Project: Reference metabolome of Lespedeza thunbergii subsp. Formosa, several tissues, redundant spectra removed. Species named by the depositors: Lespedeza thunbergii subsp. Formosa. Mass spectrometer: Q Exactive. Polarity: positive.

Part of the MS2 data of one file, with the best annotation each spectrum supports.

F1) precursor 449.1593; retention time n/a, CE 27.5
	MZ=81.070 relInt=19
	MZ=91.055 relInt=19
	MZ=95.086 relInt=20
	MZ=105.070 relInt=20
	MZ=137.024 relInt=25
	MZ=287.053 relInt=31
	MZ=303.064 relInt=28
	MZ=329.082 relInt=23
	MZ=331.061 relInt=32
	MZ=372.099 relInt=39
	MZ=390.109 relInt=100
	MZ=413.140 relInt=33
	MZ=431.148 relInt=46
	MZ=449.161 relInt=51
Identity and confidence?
Ion formula probably C26H25O7+. Estimated probability 0.83.
Peaks: 449.161: C26H25O7+ (precursor); 431.148: C26H23O6+ (loss of H2O); 413.140: C26H21O5+ (loss of 2 H2O); 390.109: C23H18O6+•; 372.099: C23H16O5+•; 331.061: C20H11O5+; 329.082: C21H13O4+; 303.064: C19H11O4+; 137.024: C7H5O3+; 105.070: C8H9+; 95.086: C7H11+; 91.055: C7H7+; 81.070: C6H9+

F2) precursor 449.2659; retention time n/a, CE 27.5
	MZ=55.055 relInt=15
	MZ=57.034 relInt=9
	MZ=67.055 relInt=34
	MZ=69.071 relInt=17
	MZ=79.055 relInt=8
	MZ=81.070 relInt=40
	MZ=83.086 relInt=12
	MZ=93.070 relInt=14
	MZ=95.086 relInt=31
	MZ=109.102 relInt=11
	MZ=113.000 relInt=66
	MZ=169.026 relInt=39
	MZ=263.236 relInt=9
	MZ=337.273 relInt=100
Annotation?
Likely formula C22H41O7P ([M+H]+, ion C22H42O7P+). Estimated probability 0.94.
Peaks: 337.273: C21H37O3+; 169.026: C4H10O5P+; 113.000: CH6O4P+; 109.102: C8H13+; 95.086: C7H11+; 93.070: C7H9+; 83.086: C6H11+; 81.070: C6H9+; 79.055: C6H7+; 69.071: C5H9+; 67.055: C5H7+; 57.034: C3H5O+; 55.055: C4H7+
Candidates for C22H41O7P [M+H]+, with the chance of each: CCCCCC=CCC=CCCCCCCCC(=O)OCC(O)COP(=O)(O)OC: 0.44; CCCCCC=CCC=CCCCCCCCC(=O)OC(CO)COP(=O)(O)OC (in silico): 0.05; not listed: 0.51

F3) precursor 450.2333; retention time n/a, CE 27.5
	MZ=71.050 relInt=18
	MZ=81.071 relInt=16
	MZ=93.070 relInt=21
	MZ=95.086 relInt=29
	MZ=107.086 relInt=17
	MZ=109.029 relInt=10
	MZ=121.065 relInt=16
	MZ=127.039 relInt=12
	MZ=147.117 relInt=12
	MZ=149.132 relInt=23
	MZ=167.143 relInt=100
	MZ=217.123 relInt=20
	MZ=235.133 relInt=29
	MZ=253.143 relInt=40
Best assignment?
Likely formula C20H32O10 ([M+NH4]+, ion C20H36NO10+). Estimated probability 0.96.
Peaks: 253.143: C14H21O4+; 235.133: C14H19O3+; 217.123: C14H17O2+; 167.143: C11H19O+; 149.132: C11H17+; 147.117: C11H15+; 127.039: C6H7O3+; 121.065: C8H9O+; 109.029: C6H5O2+; 107.086: C8H11+; 95.086: C7H11+; 93.070: C7H9+; 81.071: C6H9+; 71.050: C4H7O+

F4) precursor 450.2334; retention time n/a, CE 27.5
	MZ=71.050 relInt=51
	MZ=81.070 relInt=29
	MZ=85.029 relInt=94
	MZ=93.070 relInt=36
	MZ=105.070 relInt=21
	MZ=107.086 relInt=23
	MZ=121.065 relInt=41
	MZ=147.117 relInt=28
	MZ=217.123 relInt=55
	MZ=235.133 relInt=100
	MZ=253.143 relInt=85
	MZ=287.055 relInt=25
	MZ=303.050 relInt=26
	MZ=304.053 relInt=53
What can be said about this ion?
Likely formula C20H32O10 ([M+NH4]+, ion C20H36NO10+). Estimated probability 0.94.
Peaks: 253.143: C14H21O4+; 235.133: C14H19O3+; 217.123: C14H17O2+; 147.117: C11H15+; 121.065: C8H9O+; 107.086: C8H11+; 105.070: C8H9+; 93.070: C7H9+; 85.029: C4H5O2+; 81.070: C6H9+; 71.050: C4H7O+

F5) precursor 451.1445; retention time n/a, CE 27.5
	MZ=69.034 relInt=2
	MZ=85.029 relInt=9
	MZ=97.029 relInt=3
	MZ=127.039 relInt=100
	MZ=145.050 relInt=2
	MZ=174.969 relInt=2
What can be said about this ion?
The ion is C18H27O13+. Estimated probability 1.00.
Peaks: 127.039: C6H7O3+; 85.029: C4H5O2+

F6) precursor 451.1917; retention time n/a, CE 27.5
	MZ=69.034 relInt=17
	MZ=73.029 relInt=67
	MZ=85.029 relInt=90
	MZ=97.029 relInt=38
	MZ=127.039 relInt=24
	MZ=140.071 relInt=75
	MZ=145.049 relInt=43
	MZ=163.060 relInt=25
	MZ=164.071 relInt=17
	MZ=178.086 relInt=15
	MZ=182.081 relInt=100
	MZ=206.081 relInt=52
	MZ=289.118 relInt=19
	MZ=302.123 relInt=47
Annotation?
Likely formula C18H27NO11 ([M+NH4]+, ion C18H31N2O11+). Estimated probability 0.95.
Peaks: 302.123: C13H20NO7+; 289.118: C15H17N2O4+; 206.081: C11H12NO3+; 182.081: C9H12NO3+; 178.086: C10H12NO2+; 164.071: C9H10NO2+; 163.060: C6H11O5+; 145.049: C6H9O4+; 140.071: C7H10NO2+; 127.039: C6H7O3+; 97.029: C5H5O2+; 85.029: C4H5O2+; 73.029: C3H5O2+; 69.034: C4H5O+

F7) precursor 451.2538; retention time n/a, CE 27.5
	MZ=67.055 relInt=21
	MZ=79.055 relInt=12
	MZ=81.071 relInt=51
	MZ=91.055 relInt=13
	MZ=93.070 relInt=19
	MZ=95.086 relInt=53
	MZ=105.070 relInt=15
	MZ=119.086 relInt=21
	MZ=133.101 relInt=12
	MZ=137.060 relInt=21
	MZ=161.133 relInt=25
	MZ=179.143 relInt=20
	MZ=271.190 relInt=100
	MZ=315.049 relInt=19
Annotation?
Likely formula C21H38O10 ([M+H]+, ion C21H39O10+). Estimated probability 0.93.
Peaks: 271.190: C15H27O4+; 179.143: C12H19O+; 161.133: C12H17+; 137.060: C8H9O2+; 133.101: C10H13+; 119.086: C9H11+; 105.070: C8H9+; 95.086: C7H11+; 93.070: C7H9+; 91.055: C7H7+; 81.071: C6H9+; 79.055: C6H7+; 67.055: C5H7+

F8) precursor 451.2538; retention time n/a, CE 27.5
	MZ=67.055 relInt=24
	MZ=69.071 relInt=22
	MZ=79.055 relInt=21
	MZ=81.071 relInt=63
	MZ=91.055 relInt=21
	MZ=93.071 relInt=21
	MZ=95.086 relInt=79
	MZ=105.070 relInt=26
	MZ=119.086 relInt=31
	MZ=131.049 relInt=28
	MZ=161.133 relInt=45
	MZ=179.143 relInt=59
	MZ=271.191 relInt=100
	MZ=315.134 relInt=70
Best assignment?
Likely formula C21H38O10 ([M+H]+, ion C21H39O10+). Estimated probability 0.92.
Peaks: 271.191: C15H27O4+; 179.143: C12H19O+; 161.133: C12H17+; 131.049: C9H7O+; 119.086: C9H11+; 105.070: C8H9+; 95.086: C7H11+; 93.071: C7H9+; 91.055: C7H7+; 81.071: C6H9+; 79.055: C6H7+; 69.071: C5H9+; 67.055: C5H7+

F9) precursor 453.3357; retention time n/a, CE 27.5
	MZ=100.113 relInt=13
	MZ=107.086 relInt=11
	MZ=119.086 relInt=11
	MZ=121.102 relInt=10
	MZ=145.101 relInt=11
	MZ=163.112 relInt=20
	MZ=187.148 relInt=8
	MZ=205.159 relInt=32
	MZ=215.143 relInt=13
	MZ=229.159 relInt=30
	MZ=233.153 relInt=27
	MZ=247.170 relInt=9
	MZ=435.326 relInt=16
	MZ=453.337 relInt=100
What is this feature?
The ion is C30H45O3+. Estimated probability 0.92.
Peaks: 453.337: C30H45O3+ (precursor); 435.326: C30H43O2+ (loss of H2O); 247.170: C16H23O2+; 233.153: C15H21O2+; 229.159: C16H21O+; 215.143: C15H19O+; 205.159: C14H21O+; 187.148: C14H19+; 163.112: C11H15O+; 145.101: C11H13+; 121.102: C9H13+; 119.086: C9H11+; 107.086: C8H11+

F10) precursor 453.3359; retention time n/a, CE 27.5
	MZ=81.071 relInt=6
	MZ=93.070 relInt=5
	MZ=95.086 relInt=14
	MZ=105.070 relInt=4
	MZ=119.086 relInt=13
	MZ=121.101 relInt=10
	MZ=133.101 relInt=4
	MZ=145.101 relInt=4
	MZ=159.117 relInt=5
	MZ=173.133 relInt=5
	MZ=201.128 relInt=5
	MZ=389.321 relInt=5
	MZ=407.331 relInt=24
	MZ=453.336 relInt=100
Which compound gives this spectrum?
The ion is C30H45O3+. Estimated probability 0.99.
Peaks: 453.336: C30H45O3+ (precursor); 407.331: C29H43O+ (loss of CH2O2); 389.321: C29H41+ (loss of CH2O2 + H2O); 201.128: C14H17O+; 173.133: C13H17+; 159.117: C12H15+; 145.101: C11H13+; 133.101: C10H13+; 121.101: C9H13+; 119.086: C9H11+; 105.070: C8H9+; 95.086: C7H11+; 93.070: C7H9+; 81.071: C6H9+

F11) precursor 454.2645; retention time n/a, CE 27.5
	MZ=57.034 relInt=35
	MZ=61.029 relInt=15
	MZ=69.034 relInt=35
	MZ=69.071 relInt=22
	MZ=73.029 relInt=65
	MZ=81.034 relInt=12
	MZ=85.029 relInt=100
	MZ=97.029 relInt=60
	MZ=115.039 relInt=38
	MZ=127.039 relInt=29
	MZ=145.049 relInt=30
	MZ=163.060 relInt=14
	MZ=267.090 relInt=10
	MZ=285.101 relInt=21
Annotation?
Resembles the [M+NH4]+ spectrum of 3-Hexenylvicianoside (CCC=CCCOC1OC(COC2OCC(O)C(O)C2O)C(O)C(O)C1O, m/z 412.2177); the precursor differs by +C3H6. Likely C20H36O10, observed as [M+NH4]+. The scaffold is a hypothesis.
Peaks: 163.060: C6H11O5+; 145.049: C6H9O4+; 127.039: C6H7O3+; 115.039: C5H7O3+; 97.029: C5H5O2+; 85.029: C4H5O2+; 81.034: C5H5O+; 73.029: C3H5O2+; 69.034: C4H5O+; 61.029: C2H5O2+; 57.034: C3H5O+

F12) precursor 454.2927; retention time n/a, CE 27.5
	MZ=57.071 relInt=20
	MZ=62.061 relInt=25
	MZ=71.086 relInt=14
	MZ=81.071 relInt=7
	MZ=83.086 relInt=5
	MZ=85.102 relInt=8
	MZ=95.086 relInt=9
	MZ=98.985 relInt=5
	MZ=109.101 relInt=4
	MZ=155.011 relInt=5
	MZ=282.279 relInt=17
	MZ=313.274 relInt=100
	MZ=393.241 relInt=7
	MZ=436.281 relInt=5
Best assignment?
Level 3: LPE 16:0 | C21H44NO7P | [M+H]+.
Peaks: 436.281: C21H43NO6P+ (loss of H2O); 393.241: C19H38O6P+ (loss of C2H7NO); 313.274: C19H37O3+; 282.279: C18H36NO+; 155.011: C3H8O5P+; 109.101: C8H13+; 98.985: H4O4P+; 95.086: C7H11+; 85.102: C6H13+; 83.086: C6H11+; 81.071: C6H9+; 71.086: C5H11+; 62.061: C2H8NO+; 57.071: C4H9+

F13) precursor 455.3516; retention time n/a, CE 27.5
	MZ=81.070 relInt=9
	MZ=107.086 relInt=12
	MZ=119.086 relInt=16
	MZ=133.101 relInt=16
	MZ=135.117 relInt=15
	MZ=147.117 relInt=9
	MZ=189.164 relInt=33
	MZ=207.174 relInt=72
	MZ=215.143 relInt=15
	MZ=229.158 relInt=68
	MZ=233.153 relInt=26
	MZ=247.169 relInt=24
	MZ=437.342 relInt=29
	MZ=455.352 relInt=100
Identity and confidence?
The ion is C30H47O3+. Estimated probability 1.00.
Peaks: 455.352: C30H47O3+ (precursor); 437.342: C30H45O2+ (loss of H2O); 247.169: C16H23O2+; 233.153: C15H21O2+; 229.158: C16H21O+; 215.143: C15H19O+; 207.174: C14H23O+; 189.164: C14H21+; 147.117: C11H15+; 135.117: C10H15+; 133.101: C10H13+; 119.086: C9H11+; 107.086: C8H11+; 81.070: C6H9+

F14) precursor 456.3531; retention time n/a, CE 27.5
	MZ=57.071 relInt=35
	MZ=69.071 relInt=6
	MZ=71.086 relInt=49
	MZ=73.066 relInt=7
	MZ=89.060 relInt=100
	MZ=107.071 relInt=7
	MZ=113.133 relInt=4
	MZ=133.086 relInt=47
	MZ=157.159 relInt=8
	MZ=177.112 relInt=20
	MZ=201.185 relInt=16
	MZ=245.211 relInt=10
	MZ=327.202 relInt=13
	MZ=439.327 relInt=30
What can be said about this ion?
Likely formula C22H46O8 ([M+NH4]+, ion C22H50NO8+). Estimated probability 0.99.
Peaks: 439.327: C22H47O8+ (loss of NH3); 327.202: C14H31O8+; 245.211: C14H29O3+; 201.185: C12H25O2+; 177.112: C8H17O4+; 157.159: C10H21O+; 133.086: C6H13O3+; 113.133: C8H17+; 107.071: C4H11O3+; 89.060: C4H9O2+; 73.066: C4H9O+; 71.086: C5H11+; 69.071: C5H9+; 57.071: C4H9+
Candidates for C22H46O8 [M+NH4]+, with the chance of each: CCCCCCCCOCCOCCOCCOCCOCCOCCOCCO: 0.37; CCCCC(CC)COCCOCCOCCOCCOCCOCCOCCO: 0.06; not listed: 0.57

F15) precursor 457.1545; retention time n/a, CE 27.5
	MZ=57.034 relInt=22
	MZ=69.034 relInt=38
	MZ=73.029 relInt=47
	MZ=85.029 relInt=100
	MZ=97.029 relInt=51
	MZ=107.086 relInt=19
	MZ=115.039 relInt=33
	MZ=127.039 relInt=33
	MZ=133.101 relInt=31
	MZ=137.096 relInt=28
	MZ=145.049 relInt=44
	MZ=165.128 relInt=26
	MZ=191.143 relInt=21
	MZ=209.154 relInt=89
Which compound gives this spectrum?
The ion is C17H29O14+. Estimated probability 0.92.
Peaks: 209.154: C13H21O2+; 191.143: C13H19O+; 165.128: C11H17O+; 145.049: C6H9O4+; 137.096: C9H13O+; 133.101: C10H13+; 127.039: C6H7O3+; 115.039: C5H7O3+; 107.086: C8H11+; 97.029: C5H5O2+; 85.029: C4H5O2+; 73.029: C3H5O2+; 69.034: C4H5O+; 57.034: C3H5O+

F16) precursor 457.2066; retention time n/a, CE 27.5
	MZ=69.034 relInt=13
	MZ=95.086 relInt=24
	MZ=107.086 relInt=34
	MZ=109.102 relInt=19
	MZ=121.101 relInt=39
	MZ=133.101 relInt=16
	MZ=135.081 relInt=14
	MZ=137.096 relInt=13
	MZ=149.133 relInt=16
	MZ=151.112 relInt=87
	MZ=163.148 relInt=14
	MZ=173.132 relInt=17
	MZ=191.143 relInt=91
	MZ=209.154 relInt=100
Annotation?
The ion is C22H33O10+. Estimated probability 0.95.
Peaks: 209.154: C13H21O2+; 191.143: C13H19O+; 173.132: C13H17+; 163.148: C12H19+; 151.112: C10H15O+; 149.133: C11H17+; 137.096: C9H13O+; 135.081: C9H11O+; 133.101: C10H13+; 121.101: C9H13+; 109.102: C8H13+; 107.086: C8H11+; 95.086: C7H11+; 69.034: C4H5O+

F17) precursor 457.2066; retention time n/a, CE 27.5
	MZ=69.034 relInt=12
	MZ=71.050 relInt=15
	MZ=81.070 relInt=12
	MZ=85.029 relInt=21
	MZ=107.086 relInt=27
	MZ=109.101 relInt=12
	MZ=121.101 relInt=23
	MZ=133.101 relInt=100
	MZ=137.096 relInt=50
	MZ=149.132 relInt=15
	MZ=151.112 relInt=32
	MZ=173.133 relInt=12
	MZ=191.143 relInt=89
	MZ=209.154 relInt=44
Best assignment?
Likely formula C22H32O10 ([M+H]+, ion C22H33O10+). Likely class: Fatty Acyls. Estimated probability 0.94.
Peaks: 209.154: C13H21O2+; 191.143: C13H19O+; 173.133: C13H17+; 151.112: C10H15O+; 149.132: C11H17+; 137.096: C9H13O+; 133.101: C10H13+; 121.101: C9H13+; 109.101: C8H13+; 107.086: C8H11+; 85.029: C4H5O2+; 81.070: C6H9+; 71.050: C4H7O+; 69.034: C4H5O+
Candidates for C22H32O10 [M+H]+, with the chance of each: CC1=CC(=O)CC(C)(C)C1C=CC(C)OC1OC(COC(=O)CC(=O)O)C(O)C(O)C1O (in silico): 0.19; not listed: 0.81

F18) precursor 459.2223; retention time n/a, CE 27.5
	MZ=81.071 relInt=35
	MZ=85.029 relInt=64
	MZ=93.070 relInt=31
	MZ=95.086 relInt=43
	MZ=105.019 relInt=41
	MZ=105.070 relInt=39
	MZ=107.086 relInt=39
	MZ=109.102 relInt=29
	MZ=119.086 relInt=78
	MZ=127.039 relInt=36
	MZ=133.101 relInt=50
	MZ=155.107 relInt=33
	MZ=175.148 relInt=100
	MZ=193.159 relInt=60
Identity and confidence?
The ion is C22H35O10+. Estimated probability 0.99.
Peaks: 193.159: C13H21O+; 175.148: C13H19+; 155.107: C9H15O2+; 133.101: C10H13+; 127.039: C6H7O3+; 119.086: C9H11+; 109.102: C8H13+; 107.086: C8H11+; 105.070: C8H9+; 105.019: C3H5O4+; 95.086: C7H11+; 93.070: C7H9+; 85.029: C4H5O2+; 81.071: C6H9+

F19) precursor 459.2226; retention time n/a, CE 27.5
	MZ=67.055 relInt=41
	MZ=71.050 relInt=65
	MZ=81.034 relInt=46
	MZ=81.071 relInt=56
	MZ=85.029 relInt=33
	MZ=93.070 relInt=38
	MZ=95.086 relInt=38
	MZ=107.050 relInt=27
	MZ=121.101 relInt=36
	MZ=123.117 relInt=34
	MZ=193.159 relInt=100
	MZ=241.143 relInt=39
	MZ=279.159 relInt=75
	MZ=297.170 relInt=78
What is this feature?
The ion is C22H35O10+. Estimated probability 0.99.
Peaks: 297.170: C16H25O5+; 279.159: C16H23O4+; 241.143: C13H21O4+; 193.159: C13H21O+; 123.117: C9H15+; 121.101: C9H13+; 107.050: C7H7O+; 95.086: C7H11+; 93.070: C7H9+; 85.029: C4H5O2+; 81.071: C6H9+; 81.034: C5H5O+; 71.050: C4H7O+; 67.055: C5H7+

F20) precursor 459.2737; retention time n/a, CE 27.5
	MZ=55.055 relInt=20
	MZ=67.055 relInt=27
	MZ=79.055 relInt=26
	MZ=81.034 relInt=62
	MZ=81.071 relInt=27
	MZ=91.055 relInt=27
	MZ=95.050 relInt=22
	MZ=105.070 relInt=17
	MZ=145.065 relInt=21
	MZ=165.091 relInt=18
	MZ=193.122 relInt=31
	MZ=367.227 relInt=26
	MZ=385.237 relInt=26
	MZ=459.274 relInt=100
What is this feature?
The ion is C27H39O6+. Estimated probability 0.94.
Peaks: 459.274: C27H39O6+ (precursor); 385.237: C24H33O4+ (loss of C3H6O2); 367.227: C24H31O3+ (loss of C3H8O3); 193.122: C12H17O2+; 165.091: C10H13O2+; 145.065: C10H9O+; 105.070: C8H9+; 95.050: C6H7O+; 91.055: C7H7+; 81.071: C6H9+; 81.034: C5H5O+; 79.055: C6H7+; 67.055: C5H7+; 55.055: C4H7+
